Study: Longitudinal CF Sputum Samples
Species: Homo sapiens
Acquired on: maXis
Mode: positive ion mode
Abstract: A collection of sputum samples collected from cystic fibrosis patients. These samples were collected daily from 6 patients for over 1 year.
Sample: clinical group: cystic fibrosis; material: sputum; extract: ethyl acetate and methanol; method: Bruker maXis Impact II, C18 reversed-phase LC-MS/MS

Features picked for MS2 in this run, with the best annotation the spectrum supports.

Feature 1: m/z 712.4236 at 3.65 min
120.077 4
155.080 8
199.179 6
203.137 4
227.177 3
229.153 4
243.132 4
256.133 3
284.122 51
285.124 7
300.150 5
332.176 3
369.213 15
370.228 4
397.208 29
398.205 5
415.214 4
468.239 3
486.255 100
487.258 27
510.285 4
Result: C33H58N7O10+; most likely C33H57N7O10 as [M+H]+. No structure assigned. Likely class: Carboxylic acids and derivatives.
Assigned peaks: 510.285: C19H40N7O9+; 486.255: C23H38N2O9+•; 397.208: C20H31NO7+•; 370.228: C13H32N5O7+; 243.132: C11H19N2O4+; 199.179: C11H23N2O+; 155.080: C7H11N2O2+

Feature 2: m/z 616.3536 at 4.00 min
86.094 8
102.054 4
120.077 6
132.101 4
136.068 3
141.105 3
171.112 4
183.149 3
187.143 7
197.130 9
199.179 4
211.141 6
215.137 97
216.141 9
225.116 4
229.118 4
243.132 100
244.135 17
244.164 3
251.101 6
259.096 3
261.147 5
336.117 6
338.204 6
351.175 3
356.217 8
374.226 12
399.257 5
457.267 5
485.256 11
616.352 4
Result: C28H50N5O10+; most likely C28H49N5O10 as [M+H]+. No structure assigned.
Assigned peaks: 616.352: precursor; 485.256: C22H37N4O8+; 457.267: C26H37N2O5+; 374.226: C17H32N3O6+; 338.204: C17H28N3O4+; 336.117: C15H18N3O6+; 261.147: C16H21O3+; 251.101: C12H15N2O4+; 243.132: C11H19N2O4+; 215.137: C10H19N2O3+; 187.143: C9H19N2O2+; 102.054: C4H8NO2+

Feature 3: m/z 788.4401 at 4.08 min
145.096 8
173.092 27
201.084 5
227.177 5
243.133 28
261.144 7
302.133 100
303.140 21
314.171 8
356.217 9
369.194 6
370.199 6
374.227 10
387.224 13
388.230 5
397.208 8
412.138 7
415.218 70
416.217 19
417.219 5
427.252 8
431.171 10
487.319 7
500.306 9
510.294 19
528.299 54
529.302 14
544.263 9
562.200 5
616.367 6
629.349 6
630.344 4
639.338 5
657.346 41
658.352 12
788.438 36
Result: C35H62N7O13+; most likely C35H61N7O13 as [M+H]+. No structure assigned. Likely class: Carboxylic acids and derivatives.
Assigned peaks: 788.438: precursor; 431.171: C12H27N6O11+; 416.217: C23H26N7O+; 397.208: C23H29N2O4+; 369.194: C25H25N2O+; 314.171: C15H20N7O+; 303.140: C10H19N6O5+; 261.144: C12H17N6O+; 173.092: C7H13N2O3+; 145.096: C6H13N2O2+

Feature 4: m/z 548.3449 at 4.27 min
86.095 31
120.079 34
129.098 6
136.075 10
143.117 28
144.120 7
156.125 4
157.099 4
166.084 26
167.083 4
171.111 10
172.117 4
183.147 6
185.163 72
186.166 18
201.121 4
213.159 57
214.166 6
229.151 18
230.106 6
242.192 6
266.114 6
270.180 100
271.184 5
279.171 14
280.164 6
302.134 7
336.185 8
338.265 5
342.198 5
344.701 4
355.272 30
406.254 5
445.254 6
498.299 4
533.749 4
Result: C28H46N5O6+; most likely C28H45N5O6 as [M+H]+. No structure assigned. Likely class: Polypeptides.
Assigned peaks: 355.272: C23H35N2O+; 336.185: C12H26N5O6+; 280.164: C14H22N3O3+; 279.171: C18H21N3+•; 270.180: C13H24N3O3+; 213.159: C11H21N2O2+; 201.121: C9H17N2O3+; 185.163: C10H21N2O+; 183.147: C10H19N2O+; 171.111: C8H15N2O2+; 166.084: C7H10N4O+•; 143.117: C7H15N2O+; 136.075: C8H10NO+

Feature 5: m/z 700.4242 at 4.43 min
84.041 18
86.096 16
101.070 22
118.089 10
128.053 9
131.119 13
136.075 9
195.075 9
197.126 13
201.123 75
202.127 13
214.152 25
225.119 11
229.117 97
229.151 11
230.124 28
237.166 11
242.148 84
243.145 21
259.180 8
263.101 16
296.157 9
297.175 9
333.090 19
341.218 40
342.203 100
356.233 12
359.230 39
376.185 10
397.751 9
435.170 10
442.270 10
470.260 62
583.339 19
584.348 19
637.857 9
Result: Composition C32H58N7O10+; not identified further. Likely class: Carboxylic acids and derivatives.
Assigned peaks: 583.339: C27H47N6O8+; 470.260: C23H38N2O8+•; 435.170: C16H27N4O10+; 359.230: C21H31N2O3+; 356.233: C23H32O3+•; 342.203: C19H26N4O2+•; 297.175: C10H25N4O6+; 263.101: C13H15N2O4+; 259.180: C16H23N2O+; 242.148: C11H20N3O3+; 230.124: C8H16N5O3+; 197.126: C8H15N5O+•; 195.075: C9H11N2O3+; 136.075: C8H10NO+; 101.070: C4H9N2O+; 86.096: C5H12N+

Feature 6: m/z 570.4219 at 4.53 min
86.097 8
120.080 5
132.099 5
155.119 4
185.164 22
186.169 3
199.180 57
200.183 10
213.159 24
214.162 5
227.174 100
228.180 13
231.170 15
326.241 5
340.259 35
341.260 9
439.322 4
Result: C29H56N5O6+; most likely C29H55N5O6 as [M+H]+. No structure assigned.
Assigned peaks: 326.241: C17H32N3O3+; 227.174: C12H23N2O2+; 199.180: C11H23N2O+; 185.164: C10H21N2O+; 120.080: C8H10N+

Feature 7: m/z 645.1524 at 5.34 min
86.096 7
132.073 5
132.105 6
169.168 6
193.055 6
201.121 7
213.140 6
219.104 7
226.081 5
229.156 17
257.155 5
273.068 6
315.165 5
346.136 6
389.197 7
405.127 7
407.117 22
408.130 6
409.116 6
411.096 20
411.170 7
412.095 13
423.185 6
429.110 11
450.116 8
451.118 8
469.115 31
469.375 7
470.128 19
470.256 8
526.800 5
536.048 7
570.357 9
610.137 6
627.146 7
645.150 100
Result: C22H26FN8O14+ fits the precursor and fragments; [M+H]+ of C22H25FN8O14. Structure not assigned.
Assigned peaks: 645.150: precursor; 610.137: C22H23FN8O12+•; 536.048: C14H13FN8O14+•; 389.197: C20H26FN4O3+; 193.055: C4H9N4O5+; 169.168: C10H21N2+; 86.096: C5H12N+

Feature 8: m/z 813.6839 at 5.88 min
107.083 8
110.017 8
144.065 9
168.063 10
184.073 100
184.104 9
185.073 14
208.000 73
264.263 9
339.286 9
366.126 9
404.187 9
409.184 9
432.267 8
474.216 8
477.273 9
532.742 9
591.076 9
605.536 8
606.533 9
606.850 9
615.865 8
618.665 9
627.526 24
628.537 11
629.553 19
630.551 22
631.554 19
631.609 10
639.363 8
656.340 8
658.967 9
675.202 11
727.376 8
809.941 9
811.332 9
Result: sphingomyelin; SM 42:2;O2; C47H93N2O6P; [M+H]+.
Assigned peaks: 628.537: C37H75NO4P+; 339.286: C21H39O3+; 144.065: C6H10NO3+

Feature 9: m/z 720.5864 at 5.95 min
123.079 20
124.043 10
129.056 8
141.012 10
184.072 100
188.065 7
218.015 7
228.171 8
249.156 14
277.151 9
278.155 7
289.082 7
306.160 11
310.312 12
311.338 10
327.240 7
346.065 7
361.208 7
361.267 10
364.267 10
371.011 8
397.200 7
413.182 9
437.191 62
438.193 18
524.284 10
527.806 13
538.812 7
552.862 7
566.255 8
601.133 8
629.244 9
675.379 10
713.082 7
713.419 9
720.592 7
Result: [M+H]+ of PC O-32:0, C40H82NO7P (rule-based lipid annotation).
Assigned peaks: 720.592: precursor; 123.079: C8H11O+

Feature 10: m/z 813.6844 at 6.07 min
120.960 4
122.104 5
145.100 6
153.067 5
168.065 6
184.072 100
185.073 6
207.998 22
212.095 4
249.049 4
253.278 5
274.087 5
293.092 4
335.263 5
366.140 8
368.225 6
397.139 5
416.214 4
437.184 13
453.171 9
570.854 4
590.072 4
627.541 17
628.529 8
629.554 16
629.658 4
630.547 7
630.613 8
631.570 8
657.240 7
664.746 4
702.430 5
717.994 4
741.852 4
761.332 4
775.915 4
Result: sphingomyelin; SM 42:2;O2; C47H93N2O6P; [M+H]+.
Assigned peaks: 630.613: C42H80NO2+; 627.541: C38H76O4P+; 293.092: C15H18O4P+; 168.065: C8H10NO3+; 153.067: C5H14O3P+; 145.100: C11H13+

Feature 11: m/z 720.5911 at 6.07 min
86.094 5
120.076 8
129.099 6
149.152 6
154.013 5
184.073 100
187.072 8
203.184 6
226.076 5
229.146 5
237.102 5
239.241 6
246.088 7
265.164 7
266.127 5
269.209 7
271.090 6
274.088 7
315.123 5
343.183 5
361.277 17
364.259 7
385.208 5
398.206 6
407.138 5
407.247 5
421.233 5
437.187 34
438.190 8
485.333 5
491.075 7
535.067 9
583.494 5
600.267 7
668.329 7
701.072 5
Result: Level 3: PC O-32:0 | C40H82NO7P | [M+H]+.
Assigned peaks: 364.259: C18H39NO4P+; 269.209: C16H29O3+; 246.088: C10H17NO4P+; 187.072: C5H16O5P+; 154.013: C6H4NO4+

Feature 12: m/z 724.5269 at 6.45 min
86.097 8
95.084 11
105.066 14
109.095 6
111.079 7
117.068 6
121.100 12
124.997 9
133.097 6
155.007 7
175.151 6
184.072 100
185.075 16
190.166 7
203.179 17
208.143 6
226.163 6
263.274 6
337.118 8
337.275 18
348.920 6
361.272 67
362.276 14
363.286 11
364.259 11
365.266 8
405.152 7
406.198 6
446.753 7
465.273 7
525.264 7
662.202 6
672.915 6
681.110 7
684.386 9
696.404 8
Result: Composition C41H75NO7P+; not identified further. Likely class: Glycerophospholipids.
Assigned peaks: 465.273: C26H42O5P+; 365.266: C22H37O4+; 364.259: C18H39NO4P+; 363.286: C23H39O3+; 361.272: C23H37O3+; 337.275: C24H35N+•; 337.118: C17H22O5P+; 203.179: C15H23+; 121.100: C9H13+; 111.079: C7H11O+; 95.084: C7H11+

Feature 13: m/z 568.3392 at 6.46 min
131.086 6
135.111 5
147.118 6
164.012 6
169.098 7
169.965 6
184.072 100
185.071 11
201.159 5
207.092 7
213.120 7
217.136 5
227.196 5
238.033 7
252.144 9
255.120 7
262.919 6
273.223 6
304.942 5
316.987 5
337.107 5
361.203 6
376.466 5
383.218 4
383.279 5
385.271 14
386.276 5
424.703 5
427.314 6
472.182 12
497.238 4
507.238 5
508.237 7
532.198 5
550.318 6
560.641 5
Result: Composition C30H51NO7P+; not identified further. Likely class: Glycerophospholipids.
Assigned peaks: 385.271: C25H37O3+; 383.218: C17H36O7P+; 169.098: C6H18O3P+

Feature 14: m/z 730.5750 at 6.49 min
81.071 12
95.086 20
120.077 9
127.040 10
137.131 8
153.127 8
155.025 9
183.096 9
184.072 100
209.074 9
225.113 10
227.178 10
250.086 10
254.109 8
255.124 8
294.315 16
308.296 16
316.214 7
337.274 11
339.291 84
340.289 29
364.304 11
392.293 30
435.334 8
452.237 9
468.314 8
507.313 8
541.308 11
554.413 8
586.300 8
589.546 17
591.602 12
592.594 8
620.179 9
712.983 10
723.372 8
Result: Best ion formula, uncertain: C41H81NO7P+. Likely class: Glycerophospholipids.
Assigned peaks: 591.602: C40H79O2+; 554.413: C28H61NO7P+; 392.293: C27H38NO+; 339.291: C24H37N+•; 337.274: C24H35N+•; 227.178: C17H23+; 225.113: C15H15NO+•; 153.127: C10H17O+; 137.131: C10H17+; 127.040: C9H5N+•

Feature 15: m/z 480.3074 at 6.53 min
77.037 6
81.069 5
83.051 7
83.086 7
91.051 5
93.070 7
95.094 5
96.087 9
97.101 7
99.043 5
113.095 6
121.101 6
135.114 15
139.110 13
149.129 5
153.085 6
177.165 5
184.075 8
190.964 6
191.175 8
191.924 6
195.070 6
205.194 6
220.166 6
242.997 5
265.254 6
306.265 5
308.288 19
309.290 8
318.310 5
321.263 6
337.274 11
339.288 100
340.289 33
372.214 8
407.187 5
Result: Composition C23H47NO7P+; not identified further. Likely class: Glycerophospholipids.
Assigned peaks: 339.288: C21H39O3+; 205.194: C15H25+; 139.110: C9H15O+; 121.101: C9H13+; 113.095: C7H13O+; 99.043: C5H7O2+; 97.101: C7H13+; 93.070: C7H9+; 83.086: C6H11+; 81.069: C6H9+

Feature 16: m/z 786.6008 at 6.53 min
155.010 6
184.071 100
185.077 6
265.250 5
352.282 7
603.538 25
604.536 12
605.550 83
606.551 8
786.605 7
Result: Level 3: PC 36:2 | C44H84NO8P | [M+H]+.
Assigned peaks: 786.605: precursor; 605.550: C42H71NO+•; 604.536: C35H75NO4P+; 352.282: C21H38NO3+; 265.250: C18H33O+; 155.010: C3H8O5P+

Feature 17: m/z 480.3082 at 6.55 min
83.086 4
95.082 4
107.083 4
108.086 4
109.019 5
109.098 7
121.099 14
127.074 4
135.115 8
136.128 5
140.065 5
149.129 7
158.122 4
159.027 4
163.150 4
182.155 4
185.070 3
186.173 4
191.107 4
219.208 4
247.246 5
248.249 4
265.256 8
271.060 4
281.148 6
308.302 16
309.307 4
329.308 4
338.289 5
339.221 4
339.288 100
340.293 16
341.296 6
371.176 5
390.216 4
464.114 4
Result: LPE 18:1, C23H46NO7P, [M+H]+; lysophosphatidylethanolamine by its class-specific fragments.
Assigned peaks: 339.288: C21H39O3+; 127.074: C7H11O2+

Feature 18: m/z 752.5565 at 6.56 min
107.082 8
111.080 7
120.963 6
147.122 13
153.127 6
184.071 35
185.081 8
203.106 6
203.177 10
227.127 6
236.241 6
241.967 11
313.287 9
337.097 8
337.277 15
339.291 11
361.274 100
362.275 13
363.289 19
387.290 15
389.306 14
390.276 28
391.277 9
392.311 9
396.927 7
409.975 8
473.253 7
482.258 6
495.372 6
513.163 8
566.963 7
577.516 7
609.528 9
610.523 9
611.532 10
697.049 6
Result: Composition C43H79NO7P+; not identified further. Likely class: Glycerophospholipids.
Assigned peaks: 577.516: C37H69O4+; 390.276: C27H36NO+; 389.306: C28H39N+•; 387.290: C28H37N+•; 363.289: C26H37N+•; 361.274: C26H35N+•; 339.291: C24H37N+•; 313.287: C23H37+; 203.177: C15H23+; 153.127: C10H17O+; 111.080: C7H11O+
